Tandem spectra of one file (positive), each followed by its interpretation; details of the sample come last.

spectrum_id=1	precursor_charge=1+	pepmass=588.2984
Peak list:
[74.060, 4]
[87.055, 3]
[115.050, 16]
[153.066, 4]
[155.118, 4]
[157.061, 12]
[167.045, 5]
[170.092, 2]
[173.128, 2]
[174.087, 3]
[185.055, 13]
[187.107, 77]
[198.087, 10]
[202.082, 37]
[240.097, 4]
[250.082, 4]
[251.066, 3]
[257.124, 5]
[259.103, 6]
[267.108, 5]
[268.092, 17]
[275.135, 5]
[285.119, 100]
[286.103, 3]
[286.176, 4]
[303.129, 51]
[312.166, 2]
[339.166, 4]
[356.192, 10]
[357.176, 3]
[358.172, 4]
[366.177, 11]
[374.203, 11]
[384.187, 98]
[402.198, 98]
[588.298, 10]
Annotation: Likely formula C24H41N7O10 ([M+H]+, ion C24H42N7O10+). Class: Carboxylic acids and derivatives. Estimated probability 0.95. RT 2.5 min.
Assigned peaks: 588.298 C24H42N7O10+ precursor; 402.198 C16H28N5O7+; 384.187 C16H26N5O6+; 374.203 C15H28N5O6+; 366.177 C16H24N5O5+; 358.172 C14H24N5O6+; 356.192 C15H26N5O5+; 339.166 C15H23N4O5+; 303.129 C11H19N4O6+; 285.119 C11H17N4O5+; 275.135 C10H19N4O5+; 268.092 C11H14N3O5+; 267.108 C11H15N4O4+; 259.103 C9H15N4O5+; 257.124 C10H17N4O4+; 202.082 C7H12N3O4+; 198.087 C8H12N3O3+; 187.107 C8H15N2O3+; 185.055 C7H9N2O4+; 167.045 C7H7N2O3+; 157.061 C6H9N2O3+; 115.050 C4H7N2O2+; 74.060 C3H8NO+

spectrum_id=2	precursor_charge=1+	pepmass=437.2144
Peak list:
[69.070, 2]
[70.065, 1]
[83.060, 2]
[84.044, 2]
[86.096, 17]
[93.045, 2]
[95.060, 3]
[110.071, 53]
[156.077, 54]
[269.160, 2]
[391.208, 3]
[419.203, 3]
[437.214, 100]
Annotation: Composition C19H29N6O6+; not identified further. Estimated probability 0.96. RT 2.5 min.
Assigned peaks: 437.214 C19H29N6O6+ precursor; 419.203 C19H27N6O5+; 391.208 C18H27N6O4+; 269.160 C12H21N4O3+; 156.077 C6H10N3O2+; 110.071 C5H8N3+; 95.060 C5H7N2+; 86.096 C5H12N+; 83.060 C4H7N2+

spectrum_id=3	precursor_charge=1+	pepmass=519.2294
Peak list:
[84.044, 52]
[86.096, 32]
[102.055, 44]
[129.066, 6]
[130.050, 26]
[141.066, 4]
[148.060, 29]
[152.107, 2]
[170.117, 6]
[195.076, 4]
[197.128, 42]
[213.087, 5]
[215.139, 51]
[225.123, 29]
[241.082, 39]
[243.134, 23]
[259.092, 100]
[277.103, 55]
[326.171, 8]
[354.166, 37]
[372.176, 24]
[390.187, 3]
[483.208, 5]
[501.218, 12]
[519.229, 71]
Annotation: Likely formula C21H34N4O11 ([M+H]+, ion C21H35N4O11+). Class: Polypeptides. Estimated probability 0.99. RT 2.6 min.
Structure candidates for C21H34N4O11 [M+H]+, most likely first: CC(C)CC(NC(=O)C(N)CCC(=O)O)C(=O)NC(CCC(=O)O)C(=O)NC(CCC(=O)O)C(=O)O (in silico) (0.15); other (0.85)
Assigned peaks: 519.229 C21H35N4O11+ precursor; 501.218 C21H33N4O10+; 483.208 C21H31N4O9+; 372.176 C16H26N3O7+; 354.166 C16H24N3O6+; 326.171 C15H24N3O5+; 277.103 C10H17N2O7+; 259.092 C10H15N2O6+; 243.134 C11H19N2O4+; 241.082 C10H13N2O5+; 225.123 C11H17N2O3+; 215.139 C10H19N2O3+; 213.087 C9H13N2O4+; 197.128 C10H17N2O2+; 195.076 C9H11N2O3+; 170.117 C9H16NO2+; 141.066 C6H9N2O2+; 130.050 C5H8NO3+; 129.066 C5H9N2O2+; 102.055 C4H8NO2+; 86.096 C5H12N+; 84.044 C4H6NO+

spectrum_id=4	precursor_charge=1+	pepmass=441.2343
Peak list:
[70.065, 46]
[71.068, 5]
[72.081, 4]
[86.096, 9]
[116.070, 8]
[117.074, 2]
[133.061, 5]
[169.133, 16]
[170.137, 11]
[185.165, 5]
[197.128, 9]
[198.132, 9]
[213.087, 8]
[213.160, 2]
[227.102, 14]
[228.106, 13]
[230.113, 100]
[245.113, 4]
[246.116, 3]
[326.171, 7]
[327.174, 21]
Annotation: Likely formula C20H32N4O7 ([M+H]+, ion C20H33N4O7+). Estimated probability 0.99. RT 2.6 min.
Assigned peaks: 326.171 C15H24N3O5+; 230.113 C9H16N3O4+; 227.102 C10H15N2O4+; 213.087 C9H13N2O4+; 197.128 C10H17N2O2+; 185.165 C10H21N2O+; 169.133 C9H17N2O+; 133.061 C4H9N2O3+; 116.070 C5H10NO2+; 86.096 C5H12N+; 70.065 C4H8N+

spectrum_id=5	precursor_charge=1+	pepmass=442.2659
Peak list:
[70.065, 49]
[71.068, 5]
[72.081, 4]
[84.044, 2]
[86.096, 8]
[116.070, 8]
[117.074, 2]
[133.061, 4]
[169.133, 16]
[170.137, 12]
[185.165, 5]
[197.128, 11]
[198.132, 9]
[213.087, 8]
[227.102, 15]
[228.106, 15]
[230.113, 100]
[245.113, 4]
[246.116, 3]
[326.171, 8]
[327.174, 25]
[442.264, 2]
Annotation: Likely formula C20H35N5O6 ([M+H]+, ion C20H36N5O6+). Estimated probability 0.94. RT 2.6 min.
Structure candidates for C20H35N5O6 [M+H]+, most likely first: CC(C)CC(N)C(=O)NC(C(=O)N1CCCC1C(=O)NC(CC(N)=O)C(=O)O)C(C)C (in silico) (0.07); CCC(C)C(N)C(=O)NC(C(=O)N1CCCC1C(=O)NC(CC(N)=O)C(=O)O)C(C)C (in silico) (0.04); other (0.89)
Assigned peaks: 442.264 C20H36N5O6+ precursor; 326.171 C15H24N3O5+; 230.113 C9H16N3O4+; 227.102 C10H15N2O4+; 213.087 C9H13N2O4+; 197.128 C10H17N2O2+; 185.165 C10H21N2O+; 169.133 C9H17N2O+; 133.061 C4H9N2O3+; 116.070 C5H10NO2+; 86.096 C5H12N+; 70.065 C4H8N+

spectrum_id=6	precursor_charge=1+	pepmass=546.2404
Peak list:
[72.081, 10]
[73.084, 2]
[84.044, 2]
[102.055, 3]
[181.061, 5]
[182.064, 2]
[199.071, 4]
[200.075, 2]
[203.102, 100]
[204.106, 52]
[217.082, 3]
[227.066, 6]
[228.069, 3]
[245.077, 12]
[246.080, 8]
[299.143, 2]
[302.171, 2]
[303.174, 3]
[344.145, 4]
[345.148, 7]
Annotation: Likely formula C22H35N5O11 ([M+H]+, ion C22H36N5O11+). Class: Polypeptides. Estimated probability 0.93. RT 2.6 min.
Structure candidates for C22H35N5O11 [M+H]+, most likely first: CC(C)C(NC(=O)C(CCC(=O)O)NC(=O)C(N)CC(=O)O)C(=O)N1CCCC1C(=O)NC(CO)C(=O)O (in silico) (0.13); other (0.87)
Assigned peaks: 344.145 C14H22N3O7+; 245.077 C9H13N2O6+; 227.066 C9H11N2O5+; 203.102 C8H15N2O4+; 199.071 C8H11N2O4+; 181.061 C8H9N2O3+; 72.081 C4H10N+

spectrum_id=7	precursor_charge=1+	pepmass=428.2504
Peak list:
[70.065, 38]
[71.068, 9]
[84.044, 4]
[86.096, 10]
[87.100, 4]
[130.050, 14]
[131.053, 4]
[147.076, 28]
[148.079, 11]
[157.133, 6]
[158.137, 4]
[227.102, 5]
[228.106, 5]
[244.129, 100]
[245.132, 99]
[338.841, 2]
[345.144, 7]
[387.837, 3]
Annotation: Likely formula C19H33N5O6 ([M+H]+, ion C19H34N5O6+). Class: Polypeptides. Estimated probability 1.00. RT 2.7 min.
Structure candidates for C19H33N5O6 [M+H]+, most likely first: CCC(C)C(NC(=O)C(C)N)C(=O)N1CCCC1C(=O)NC(CCC(N)=O)C(=O)O (in silico) (0.07); CC(C)CC(NC(=O)C(C)N)C(=O)N1CCCC1C(=O)NC(CCC(N)=O)C(=O)O (in silico) (0.06); other (0.87)
Assigned peaks: 244.129 C10H18N3O4+; 227.102 C10H15N2O4+; 157.133 C8H17N2O+; 147.076 C5H11N2O3+; 130.050 C5H8NO3+; 86.096 C5H12N+; 70.065 C4H8N+

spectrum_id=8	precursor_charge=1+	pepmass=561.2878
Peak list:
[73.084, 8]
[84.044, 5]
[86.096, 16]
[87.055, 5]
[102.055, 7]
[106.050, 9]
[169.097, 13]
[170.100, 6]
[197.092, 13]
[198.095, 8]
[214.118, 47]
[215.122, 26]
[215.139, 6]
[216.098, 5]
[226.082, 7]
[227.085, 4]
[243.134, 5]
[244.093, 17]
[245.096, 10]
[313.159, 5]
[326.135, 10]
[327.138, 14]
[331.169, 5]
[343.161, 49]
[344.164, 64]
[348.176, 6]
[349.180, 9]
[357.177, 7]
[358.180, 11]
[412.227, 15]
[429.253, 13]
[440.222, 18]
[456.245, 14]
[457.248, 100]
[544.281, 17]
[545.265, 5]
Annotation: Likely formula C23H40N6O10 ([M+H]+, ion C23H41N6O10+). Class: Carboxylic acids and derivatives. Estimated probability 0.97. RT 2.8 min.
Assigned peaks: 457.248 C17H37N4O10+; 456.245 C20H34N5O7+; 357.177 C15H25N4O6+; 348.176 C14H26N3O7+; 343.161 C14H23N4O6+; 326.135 C14H20N3O6+; 245.096 C18H13O+; 244.093 C9H14N3O5+; 243.134 C11H19N2O4+; 227.085 C18H11+; 226.082 C9H12N3O4+; 216.098 C8H14N3O4+; 215.139 C10H19N2O3+; 214.118 C9H16N3O3+; 197.092 C9H13N2O3+; 169.097 C8H13N2O2+; 106.050 C3H8NO3+; 102.055 C4H8NO2+; 87.055 C3H7N2O+; 86.096 C5H12N+; 84.044 C4H6NO+

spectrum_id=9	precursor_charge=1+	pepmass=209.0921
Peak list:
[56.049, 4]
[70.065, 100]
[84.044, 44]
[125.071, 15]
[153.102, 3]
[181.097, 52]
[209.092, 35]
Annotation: Composition C10H13N2O3+; not identified further. Class: Carboxylic acids and derivatives. May be an in-source fragment. Estimated probability 1.00. RT 2.9 min.
Assigned peaks: 209.092 C10H13N2O3+ precursor; 181.097 C9H13N2O2+; 125.071 C6H9N2O+; 84.044 C4H6NO+; 70.065 C4H8N+

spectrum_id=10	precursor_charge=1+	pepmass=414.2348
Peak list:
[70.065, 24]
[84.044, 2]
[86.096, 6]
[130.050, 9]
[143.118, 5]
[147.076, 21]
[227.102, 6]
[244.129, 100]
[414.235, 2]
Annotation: Likely formula C18H31N5O6 ([M+H]+, ion C18H32N5O6+). Class: Polypeptides. Estimated probability 1.00. RT 2.9 min.
Structure candidates for C18H31N5O6 [M+H]+, most likely first: CC(C)CC(NC(=O)CN)C(=O)N1CCCC1C(=O)NC(CCC(N)=O)C(=O)O (in silico) (0.06); CCC(C)C(NC(=O)CN)C(=O)N1CCCC1C(=O)NC(CCC(N)=O)C(=O)O (in silico) (0.05); other (0.89)
Assigned peaks: 414.235 C18H32N5O6+ precursor; 244.129 C10H18N3O4+; 227.102 C10H15N2O4+; 147.076 C5H11N2O3+; 143.118 C7H15N2O+; 130.050 C5H8NO3+; 86.096 C5H12N+; 70.065 C4H8N+

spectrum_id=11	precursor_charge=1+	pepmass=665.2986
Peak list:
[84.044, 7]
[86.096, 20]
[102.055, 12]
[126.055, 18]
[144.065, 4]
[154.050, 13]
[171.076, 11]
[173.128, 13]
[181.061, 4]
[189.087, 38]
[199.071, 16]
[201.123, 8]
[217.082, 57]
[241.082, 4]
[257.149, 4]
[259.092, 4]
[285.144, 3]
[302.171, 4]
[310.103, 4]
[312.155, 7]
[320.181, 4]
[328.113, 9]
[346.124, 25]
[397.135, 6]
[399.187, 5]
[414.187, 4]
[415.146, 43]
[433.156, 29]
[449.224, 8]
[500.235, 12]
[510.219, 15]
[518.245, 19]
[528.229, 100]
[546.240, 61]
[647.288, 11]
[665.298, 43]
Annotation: Likely formula C26H44N6O14 ([M+H]+, ion C26H45N6O14+). Class: Polypeptides. Estimated probability 0.96. RT 2.9 min.
Assigned peaks: 665.298 C26H45N6O14+ precursor; 647.288 C26H43N6O13+; 546.240 C22H36N5O11+; 510.219 C21H36NO13+; 433.156 C16H25N4O10+; 415.146 C16H23N4O9+; 414.187 C18H28N3O8+; 399.187 C17H27N4O7+; 397.135 C16H21N4O8+; 346.124 C13H20N3O8+; 328.113 C13H18N3O7+; 320.181 C13H26N3O6+; 312.155 C14H22N3O5+; 302.171 C13H24N3O5+; 217.082 C8H13N2O5+; 201.123 C9H17N2O3+; 199.071 C8H11N2O4+; 189.087 C7H13N2O4+; 173.128 C8H17N2O2+; 171.076 C7H11N2O3+; 154.050 C7H8NO3+; 126.055 C6H8NO2+; 102.055 C4H8NO2+; 86.096 C5H12N+; 84.044 C4H6NO+

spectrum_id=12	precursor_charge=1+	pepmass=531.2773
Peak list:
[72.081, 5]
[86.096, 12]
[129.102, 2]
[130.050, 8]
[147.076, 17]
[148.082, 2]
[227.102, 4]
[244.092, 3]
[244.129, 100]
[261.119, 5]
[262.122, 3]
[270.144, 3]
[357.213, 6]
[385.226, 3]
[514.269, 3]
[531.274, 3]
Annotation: Likely formula C22H38N6O9 ([M+H]+, ion C22H39N6O9+). Class: Polypeptides. Estimated probability 0.96. RT 2.9 min.
Assigned peaks: 531.274 C22H39N6O9+ precursor; 357.213 C16H29N4O5+; 261.119 C9H17N4O5+; 244.129 C10H18N3O4+; 227.102 C10H15N2O4+; 147.076 C5H11N2O3+; 130.050 C5H8NO3+; 86.096 C5H12N+; 72.081 C4H10N+

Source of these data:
Species: Escherichia coli
MS platform: Orbitrap Fusion Lumos
Preparation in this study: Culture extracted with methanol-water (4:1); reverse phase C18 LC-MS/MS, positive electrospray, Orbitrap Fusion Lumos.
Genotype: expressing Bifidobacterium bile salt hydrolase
Strain: BL21(DE3)
Extract: methanol-water (4:1)
Method: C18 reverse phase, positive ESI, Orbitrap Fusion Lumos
Material: bacterial culture
Treatment: untreated
Bile acid set: unconjugated (CD)
Dataset: Bile salt hydrolase (BSH) recombinant Escherichia coli treated with Cholic acid / Deoxycholic acid, and Taurocholic acid / Glyocholic acid
Keywords: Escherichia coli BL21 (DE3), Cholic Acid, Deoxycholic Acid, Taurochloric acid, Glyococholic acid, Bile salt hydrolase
